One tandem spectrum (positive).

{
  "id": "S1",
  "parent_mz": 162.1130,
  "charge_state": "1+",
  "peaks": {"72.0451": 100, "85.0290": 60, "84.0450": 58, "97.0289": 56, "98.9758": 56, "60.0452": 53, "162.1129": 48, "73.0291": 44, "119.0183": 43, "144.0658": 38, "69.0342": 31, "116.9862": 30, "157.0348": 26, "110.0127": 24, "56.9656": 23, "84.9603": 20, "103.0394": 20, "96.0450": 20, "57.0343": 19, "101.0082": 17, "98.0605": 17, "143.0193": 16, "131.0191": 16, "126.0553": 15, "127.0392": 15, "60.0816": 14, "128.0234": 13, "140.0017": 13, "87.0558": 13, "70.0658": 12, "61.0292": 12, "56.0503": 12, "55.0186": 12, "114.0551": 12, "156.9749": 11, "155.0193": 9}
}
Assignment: Ion formula C7H16NO3+; adduct and structure open. (p = 0.95). tR 14 s.
Peak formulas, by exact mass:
162.1129 precursor
114.0551 C5H8NO2+ (loss of C2H8O)
103.0394 C4H7O3+ (loss of C3H9N)
98.0605 C5H8NO+ (loss of C2H8O2)
96.0450 C5H6NO+ (loss of C2H10O2)
85.0290 C4H5O2+ (loss of C3H11NO)
84.0450 C4H6NO+ (loss of C3H10O2)
73.0291 C3H5O2+ (loss of C4H11NO)
72.0451 C3H6NO+ (loss of C4H10O2)
70.0658 C4H8N+ (loss of C3H8O3)
69.0342 C4H5O+ (loss of C3H11NO2)
61.0292 C2H5O2+ (loss of C5H11NO)
60.0816 C3H10N+ (loss of C4H6O3)
60.0452 C2H6NO+ (loss of C5H10O2)
57.0343 C3H5O+ (loss of C4H11NO2)
56.0503 C3H6N+ (loss of C4H10O3)
55.0186 C3H3O+ (loss of C4H13NO2)

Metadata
Source given for the study: chemicals
Acquired on: Q Exactive Plus
Study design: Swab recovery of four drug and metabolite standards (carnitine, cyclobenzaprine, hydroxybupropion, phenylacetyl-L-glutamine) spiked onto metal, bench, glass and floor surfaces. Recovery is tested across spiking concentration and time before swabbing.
Run details: dose: 10 uM; setting: Bench surface; material: phenylacetyl L-glutamine; time: 45 min
Study: Swabbing Project Massive Documents data
MassIVE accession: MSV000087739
